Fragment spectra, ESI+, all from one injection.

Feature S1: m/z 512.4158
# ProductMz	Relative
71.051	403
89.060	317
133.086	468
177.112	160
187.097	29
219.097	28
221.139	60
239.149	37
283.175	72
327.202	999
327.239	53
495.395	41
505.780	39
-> Likely formula C26H54O8 ([M+NH4]+, ion C26H58NO8+). Likely class: Organooxygen compounds. Confidence 0.95. Elutes at 22.2 min.
Peaks:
  327.202 C14H31O8+
  221.139 C10H21O5+
  177.112 C8H17O4+
  133.086 C6H13O3+
  89.060 C4H9O2+
Candidates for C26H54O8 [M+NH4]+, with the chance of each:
  0.18 Dodecylheptaglycol, CCCCCCCCCCCCOCCOCCOCCOCCOCCOCCOCCO
  0.07 CCCCCCCCCCC(C)OCCOCCOCCOCCOCCOCCOCCO (in silico)
  0.06 CCCCCCCC(CCCC)OCCOCCOCCOCCOCCOCCOCCO
  0.69 other

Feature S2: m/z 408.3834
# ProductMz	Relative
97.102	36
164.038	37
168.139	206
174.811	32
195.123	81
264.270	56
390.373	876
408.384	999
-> Composition C26H50NO2+; not identified further. Confidence 0.99. Elutes at 22.3 min.
Peaks:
  408.384 C26H50NO2+ precursor
  390.373 C26H48NO+ (H2O lost)
  264.270 C18H34N+
  168.139 C10H18NO+
  97.102 C7H13+

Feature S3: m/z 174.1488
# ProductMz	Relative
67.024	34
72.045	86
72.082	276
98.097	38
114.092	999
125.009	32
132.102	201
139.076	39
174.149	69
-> Likely formula C9H19NO2 ([M+H]+, ion C9H20NO2+). Confidence 0.97. Elutes at 22.3 min.
Peaks:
  174.149 C9H20NO2+ precursor
  132.102 C6H14NO2+ (C3H6 lost)
  114.092 C6H12NO+ (C3H8O lost)
  72.082 C4H10N+
  72.045 C3H6NO+
Candidates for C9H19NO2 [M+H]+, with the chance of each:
  0.14 CC(=O)CC(C)NC(C)(C)CO (in silico)
  0.86 other

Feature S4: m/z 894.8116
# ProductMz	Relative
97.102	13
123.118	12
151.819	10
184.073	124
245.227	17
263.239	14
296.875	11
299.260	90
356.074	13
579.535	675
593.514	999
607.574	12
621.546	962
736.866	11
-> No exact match. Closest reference: TG 52:1 ([M+NH4]+ 878.8171), shifted by +15.9949 (+O). Ion C55H108NO7+, neutral C55H104O7. Most simply an extra oxygen (hydroxylated or oxidized form), position undetermined. The link is tentative. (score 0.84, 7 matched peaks). Elutes at 22.3 min.
Peaks:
  593.514 C37H69O5+
  579.535 C37H71O4+
  123.118 C9H15+
  97.102 C7H13+

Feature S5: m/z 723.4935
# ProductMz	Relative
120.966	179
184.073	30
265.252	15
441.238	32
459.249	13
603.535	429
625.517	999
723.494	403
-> Likely formula C39H73O8P ([M+Na]+, ion C39H73NaO8P+). Likely class: Glycerophospholipids. Confidence 0.97. Elutes at 22.3 min.
Peaks:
  723.494 C39H73NaO8P+ precursor
  625.517 C39H70NaO4+ (H3PO4 lost)
  603.535 C37H72NaO4+

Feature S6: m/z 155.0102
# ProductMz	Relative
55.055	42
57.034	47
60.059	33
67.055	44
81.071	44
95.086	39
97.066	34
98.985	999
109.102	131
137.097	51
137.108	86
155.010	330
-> Composition C3H8O5P+; not identified further. Confidence 0.99. Elutes at 22.4 min.
Peaks:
  155.010 C3H8O5P+ precursor
  98.985 H4O4P+ (C3H4O lost)
  57.034 C3H5O+ (H3PO4 lost)
Candidates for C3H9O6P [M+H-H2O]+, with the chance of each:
  0.30 Glycerol 3-phosphate, O=P(O)(O)OCC(O)CO
  0.70 other

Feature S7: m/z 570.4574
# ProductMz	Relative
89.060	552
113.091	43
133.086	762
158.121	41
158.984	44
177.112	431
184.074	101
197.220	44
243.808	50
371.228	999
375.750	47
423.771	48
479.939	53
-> Likely formula C29H60O9 ([M+NH4]+, ion C29H64NO9+). Confidence 0.91. Elutes at 22.4 min.
Peaks:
  371.228 C16H35O9+
  177.112 C8H17O4+
  133.086 C6H13O3+
  89.060 C4H9O2+
Candidates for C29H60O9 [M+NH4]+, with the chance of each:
  0.23 CCCCCCCCCCCC(C)OCCOCCOCCOCCOCCOCCOCCOCCO
  0.06 CCCCCCCCCCCCCOCCOCCOCCOCCOCCOCCOCCOCCO
  0.03 CCCCCCC(CCCCCC)OCCOCCOCCOCCOCCOCCOCCOCCO (in silico)
  0.68 other

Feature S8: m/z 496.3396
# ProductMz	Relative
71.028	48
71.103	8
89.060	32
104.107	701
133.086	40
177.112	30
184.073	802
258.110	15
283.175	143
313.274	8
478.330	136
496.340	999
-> lysophosphatidylcholine; LPC 16:0; C24H50NO7P; [M+H]+. Elutes at 22.4 min.
Peaks:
  496.340 C24H51NO7P+ precursor
  478.330 C24H49NO6P+ (H2O lost)
  104.107 C5H14NO+

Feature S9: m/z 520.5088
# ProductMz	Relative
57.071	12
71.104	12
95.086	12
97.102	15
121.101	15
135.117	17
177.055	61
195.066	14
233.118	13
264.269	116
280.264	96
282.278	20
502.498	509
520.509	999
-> Composition C34H66NO2+; not identified further. Confidence 1.00. Elutes at 22.4 min.
Peaks:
  520.509 C34H66NO2+ precursor
  502.498 C34H64NO+ (H2O lost)
  280.264 C18H34NO+
  264.269 C18H34N+

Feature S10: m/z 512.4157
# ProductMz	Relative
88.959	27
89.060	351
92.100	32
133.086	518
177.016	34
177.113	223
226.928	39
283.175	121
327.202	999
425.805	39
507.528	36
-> Likely formula C26H54O8 ([M+NH4]+, ion C26H58NO8+). Likely class: Organooxygen compounds. Confidence 0.94. Elutes at 22.4 min.
Peaks:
  327.202 C14H31O8+
  283.175 C12H27O7+
  177.113 C8H17O4+
  133.086 C6H13O3+
  89.060 C4H9O2+
Candidates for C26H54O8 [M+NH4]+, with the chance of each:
  0.18 Dodecylheptaglycol, CCCCCCCCCCCCOCCOCCOCCOCCOCCOCCOCCO
  0.07 CCCCCCCCCCC(C)OCCOCCOCCOCCOCCOCCOCCO (in silico)
  0.06 CCCCCCCC(CCCC)OCCOCCOCCOCCOCCOCCOCCO
  0.69 other

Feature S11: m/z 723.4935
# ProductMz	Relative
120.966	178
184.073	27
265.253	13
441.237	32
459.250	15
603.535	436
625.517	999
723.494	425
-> Likely formula C39H73O8P ([M+Na]+, ion C39H73NaO8P+). Likely class: Glycerophospholipids. Confidence 0.97. Elutes at 22.5 min.
Peaks:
  723.494 C39H73NaO8P+ precursor
  625.517 C39H70NaO4+ (H3PO4 lost)
  603.535 C37H72NaO4+

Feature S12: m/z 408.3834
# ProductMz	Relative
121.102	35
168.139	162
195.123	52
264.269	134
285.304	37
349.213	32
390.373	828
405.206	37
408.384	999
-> Composition C26H50NO2+; not identified further. Confidence 0.99. Elutes at 22.5 min.
Peaks:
  408.384 C26H50NO2+ precursor
  390.373 C26H48NO+ (H2O lost)
  264.269 C18H34N+
  168.139 C10H18NO+
  121.102 C9H13+

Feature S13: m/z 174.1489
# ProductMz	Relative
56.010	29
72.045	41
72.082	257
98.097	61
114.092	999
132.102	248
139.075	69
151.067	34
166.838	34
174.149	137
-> Likely formula C9H19NO2 ([M+H]+, ion C9H20NO2+). Confidence 0.97. Elutes at 22.5 min.
Peaks:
  174.149 C9H20NO2+ precursor
  132.102 C6H14NO2+ (C3H6 lost)
  114.092 C6H12NO+ (C3H8O lost)
  98.097 C6H12N+ (C3H8O2 lost)
  72.082 C4H10N+
  72.045 C3H6NO+
Candidates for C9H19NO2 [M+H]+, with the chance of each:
  0.14 CC(=O)CC(C)NC(C)(C)CO (in silico)
  0.86 other

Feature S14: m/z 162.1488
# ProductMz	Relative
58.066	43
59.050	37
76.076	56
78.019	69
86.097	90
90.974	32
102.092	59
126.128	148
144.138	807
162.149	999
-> Composition C8H20NO2+; not identified further. Confidence 0.99. Elutes at 22.5 min.
Peaks:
  162.149 C8H20NO2+ precursor
  144.138 C8H18NO+ (H2O lost)
  126.128 C8H16N+ (2 H2O lost)
  102.092 C5H12NO+ (C3H8O lost)
  86.097 C5H12N+ (C3H8O2 lost)
  76.076 C3H10NO+ (C5H10O lost)
  59.050 C3H7O+
  58.066 C3H8N+

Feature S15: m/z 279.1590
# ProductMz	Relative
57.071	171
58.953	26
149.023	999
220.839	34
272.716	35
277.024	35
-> Likely formula C16H22O4 ([M+H]+, ion C16H23O4+). Likely class: Benzene and substituted derivatives. Confidence 0.97. Elutes at 22.5 min.
Peaks:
  149.023 C8H5O3+
  57.071 C4H9+
Candidates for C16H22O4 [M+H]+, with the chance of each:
  0.30 Dibutyl phthalate, CCCCOC(=O)c1ccccc1C(=O)OCCCC
  0.17 Diisobutyl phthalate, CC(C)COC(=O)c1ccccc1C(=O)OCC(C)C
  0.06 MEHP, CCCCC(CC)COC(=O)c1ccccc1C(=O)O
  0.47 other

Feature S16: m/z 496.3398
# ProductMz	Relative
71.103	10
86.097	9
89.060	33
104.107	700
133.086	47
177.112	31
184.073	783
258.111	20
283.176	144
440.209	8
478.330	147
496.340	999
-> lysophosphatidylcholine; LPC 16:0; C24H50NO7P; [M+H]+. Elutes at 22.6 min.
Peaks:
  496.340 C24H51NO7P+ precursor
  478.330 C24H49NO6P+ (H2O lost)
  104.107 C5H14NO+

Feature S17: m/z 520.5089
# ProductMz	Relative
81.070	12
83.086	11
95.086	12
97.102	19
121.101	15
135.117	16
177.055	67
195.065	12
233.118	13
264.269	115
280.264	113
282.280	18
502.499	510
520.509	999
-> Composition C34H66NO2+; not identified further. Confidence 1.00. Elutes at 22.6 min.
Peaks:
  520.509 C34H66NO2+ precursor
  502.499 C34H64NO+ (H2O lost)
  280.264 C18H34NO+
  264.269 C18H34N+

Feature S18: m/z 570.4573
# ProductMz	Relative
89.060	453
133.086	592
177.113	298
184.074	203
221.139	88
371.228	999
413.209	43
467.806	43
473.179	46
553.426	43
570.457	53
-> Likely formula C29H60O9 ([M+NH4]+, ion C29H64NO9+). Confidence 0.93. Elutes at 22.6 min.
Peaks:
  570.457 C29H64NO9+ precursor
  371.228 C16H35O9+
  221.139 C10H21O5+
  177.113 C8H17O4+
  133.086 C6H13O3+
  89.060 C4H9O2+
Candidates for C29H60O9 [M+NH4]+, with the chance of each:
  0.23 CCCCCCCCCCCC(C)OCCOCCOCCOCCOCCOCCOCCOCCO
  0.06 CCCCCCCCCCCCCOCCOCCOCCOCCOCCOCCOCCOCCO
  0.03 CCCCCCC(CCCCCC)OCCOCCOCCOCCOCCOCCOCCOCCO (in silico)
  0.68 other

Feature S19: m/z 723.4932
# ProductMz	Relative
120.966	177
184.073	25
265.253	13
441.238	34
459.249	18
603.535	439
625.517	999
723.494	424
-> Likely formula C39H73O8P ([M+Na]+, ion C39H73NaO8P+). Likely class: Glycerophospholipids. Confidence 0.97. Elutes at 22.6 min.
Peaks:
  723.494 C39H73NaO8P+ precursor
  625.517 C39H70NaO4+ (H3PO4 lost)
  603.535 C37H72NaO4+

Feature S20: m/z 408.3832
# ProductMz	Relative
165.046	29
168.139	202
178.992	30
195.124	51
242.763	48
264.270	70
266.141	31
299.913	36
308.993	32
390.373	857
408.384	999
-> Composition C26H50NO2+; not identified further. Confidence 0.99. Elutes at 22.6 min.
Peaks:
  408.384 C26H50NO2+ precursor
  390.373 C26H48NO+ (H2O lost)
  168.139 C10H18NO+

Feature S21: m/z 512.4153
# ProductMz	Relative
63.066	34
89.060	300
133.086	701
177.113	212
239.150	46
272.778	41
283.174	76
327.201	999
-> Likely formula C26H54O8 ([M+NH4]+, ion C26H58NO8+). Likely class: Organooxygen compounds. Confidence 0.95. Elutes at 22.6 min.
Peaks:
  327.201 C14H31O8+
  239.150 C10H23O6+
  177.113 C8H17O4+
  133.086 C6H13O3+
  89.060 C4H9O2+
Candidates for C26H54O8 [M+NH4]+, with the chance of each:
  0.18 Dodecylheptaglycol, CCCCCCCCCCCCOCCOCCOCCOCCOCCOCCOCCO
  0.07 CCCCCCCCCCC(C)OCCOCCOCCOCCOCCOCCOCCO (in silico)
  0.06 CCCCCCCC(CCCC)OCCOCCOCCOCCOCCOCCOCCO
  0.69 other

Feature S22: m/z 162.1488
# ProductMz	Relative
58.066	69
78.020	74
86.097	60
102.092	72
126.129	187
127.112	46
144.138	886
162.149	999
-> Composition C8H20NO2+; not identified further. Confidence 0.99. Elutes at 22.7 min.
Peaks:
  162.149 C8H20NO2+ precursor
  144.138 C8H18NO+ (H2O lost)
  127.112 C8H15O+ (H2O + NH3 lost)
  126.129 C8H16N+ (2 H2O lost)
  102.092 C5H12NO+ (C3H8O lost)
  86.097 C5H12N+ (C3H8O2 lost)
  58.066 C3H8N+

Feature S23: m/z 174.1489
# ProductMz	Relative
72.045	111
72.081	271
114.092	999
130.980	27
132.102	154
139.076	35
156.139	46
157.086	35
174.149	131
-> Likely formula C9H19NO2 ([M+H]+, ion C9H20NO2+). Confidence 0.98. Elutes at 22.7 min.
Peaks:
  174.149 C9H20NO2+ precursor
  156.139 C9H18NO+ (H2O lost)
  132.102 C6H14NO2+ (C3H6 lost)
  114.092 C6H12NO+ (C3H8O lost)
  72.081 C4H10N+
  72.045 C3H6NO+
Candidates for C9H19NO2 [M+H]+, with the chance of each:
  0.14 CC(=O)CC(C)NC(C)(C)CO (in silico)
  0.86 other

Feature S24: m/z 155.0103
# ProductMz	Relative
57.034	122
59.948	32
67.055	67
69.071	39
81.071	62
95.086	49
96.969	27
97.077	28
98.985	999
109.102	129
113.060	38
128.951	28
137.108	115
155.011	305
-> Composition C3H8O5P+; not identified further. Confidence 0.99. Elutes at 22.7 min.
Peaks:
  155.011 C3H8O5P+ precursor
  98.985 H4O4P+ (C3H4O lost)
  57.034 C3H5O+ (H3PO4 lost)
Candidates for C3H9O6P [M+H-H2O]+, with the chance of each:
  0.30 Glycerol 3-phosphate, O=P(O)(O)OCC(O)CO
  0.70 other

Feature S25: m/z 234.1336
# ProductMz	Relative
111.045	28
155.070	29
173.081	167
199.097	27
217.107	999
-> Composition C10H20NO5+; not identified further. Confidence 1.00. Elutes at 22.7 min.
Peaks:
  217.107 C10H17O5+ (NH3 lost)
  173.081 C8H13O4+ (C2H7NO lost)

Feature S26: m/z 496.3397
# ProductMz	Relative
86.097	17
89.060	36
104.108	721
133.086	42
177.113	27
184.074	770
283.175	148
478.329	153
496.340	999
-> Level 3: LPC 16:0 | C24H50NO7P | [M+H]+. Elutes at 22.7 min.
Peaks:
  496.340 C24H51NO7P+ precursor
  478.329 C24H49NO6P+ (H2O lost)
  104.108 C5H14NO+

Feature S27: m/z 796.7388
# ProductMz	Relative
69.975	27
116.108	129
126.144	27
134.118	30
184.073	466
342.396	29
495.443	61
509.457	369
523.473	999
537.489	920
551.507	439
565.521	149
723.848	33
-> The ion is best explained as C49H98NO6+. Elutes at 22.8 min.
Peaks:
  565.521 C36H69O4+
  551.507 C35H67O4+
  537.489 C34H65O4+
  523.473 C33H63O4+
  509.457 C32H61O4+
  495.443 C31H59O4+
  116.108 C6H14NO+

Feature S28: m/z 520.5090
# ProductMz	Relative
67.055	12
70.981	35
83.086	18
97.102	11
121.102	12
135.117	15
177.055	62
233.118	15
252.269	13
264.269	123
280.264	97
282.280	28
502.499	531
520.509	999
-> Composition C34H66NO2+; not identified further. Confidence 1.00. Elutes at 22.8 min.
Peaks:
  520.509 C34H66NO2+ precursor
  502.499 C34H64NO+ (H2O lost)
  282.280 C18H36NO+
  280.264 C18H34NO+
  264.269 C18H34N+

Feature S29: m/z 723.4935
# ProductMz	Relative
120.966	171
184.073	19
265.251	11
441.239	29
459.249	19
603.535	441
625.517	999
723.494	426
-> Likely formula C39H73O8P ([M+Na]+, ion C39H73NaO8P+). Likely class: Glycerophospholipids. Confidence 0.97. Elutes at 22.8 min.
Peaks:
  723.494 C39H73NaO8P+ precursor
  625.517 C39H70NaO4+ (H3PO4 lost)
  603.535 C37H72NaO4+

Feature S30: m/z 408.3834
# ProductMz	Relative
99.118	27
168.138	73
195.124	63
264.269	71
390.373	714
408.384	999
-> Composition C26H50NO2+; not identified further. Confidence 0.99. Elutes at 22.8 min.
Peaks:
  408.384 C26H50NO2+ precursor
  390.373 C26H48NO+ (H2O lost)
  264.269 C18H34N+
  168.138 C10H18NO+

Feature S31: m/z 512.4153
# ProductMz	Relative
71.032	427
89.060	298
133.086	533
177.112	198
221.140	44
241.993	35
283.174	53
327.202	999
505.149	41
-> Likely formula C26H54O8 ([M+NH4]+, ion C26H58NO8+). Likely class: Organooxygen compounds. Confidence 0.93. Elutes at 22.8 min.
Peaks:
  327.202 C14H31O8+
  177.112 C8H17O4+
  133.086 C6H13O3+
  89.060 C4H9O2+
Candidates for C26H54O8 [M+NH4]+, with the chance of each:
  0.18 Dodecylheptaglycol, CCCCCCCCCCCCOCCOCCOCCOCCOCCOCCOCCO
  0.07 CCCCCCCCCCC(C)OCCOCCOCCOCCOCCOCCOCCO (in silico)
  0.06 CCCCCCCC(CCCC)OCCOCCOCCOCCOCCOCCOCCO
  0.69 other

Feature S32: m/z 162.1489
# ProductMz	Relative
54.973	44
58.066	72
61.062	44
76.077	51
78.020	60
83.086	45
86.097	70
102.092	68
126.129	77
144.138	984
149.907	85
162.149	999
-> Composition C8H20NO2+; not identified further. Confidence 0.99. Elutes at 22.8 min.
Peaks:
  162.149 C8H20NO2+ precursor
  144.138 C8H18NO+ (H2O lost)
  126.129 C8H16N+ (2 H2O lost)
  102.092 C5H12NO+ (C3H8O lost)
  86.097 C5H12N+ (C3H8O2 lost)
  83.086 C6H11+ (C2H9NO2 lost)
  76.077 C3H10NO+ (C5H10O lost)
  58.066 C3H8N+

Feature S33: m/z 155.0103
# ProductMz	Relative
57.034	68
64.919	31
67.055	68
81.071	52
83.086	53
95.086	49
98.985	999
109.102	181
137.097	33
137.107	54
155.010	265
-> Composition C3H8O5P+; not identified further. Possibly formed in the source. Confidence 0.99. Elutes at 22.9 min.
Peaks:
  155.010 C3H8O5P+ precursor
  98.985 H4O4P+ (C3H4O lost)
  57.034 C3H5O+ (H3PO4 lost)

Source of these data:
Mass spectrometer: Q Exactive
Preparation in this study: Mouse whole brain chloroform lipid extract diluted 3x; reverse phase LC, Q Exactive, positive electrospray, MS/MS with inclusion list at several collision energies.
This injection: material: lipid standard mix; method: reverse phase LC, Q Exactive, positive mode; run type: standard
Dataset: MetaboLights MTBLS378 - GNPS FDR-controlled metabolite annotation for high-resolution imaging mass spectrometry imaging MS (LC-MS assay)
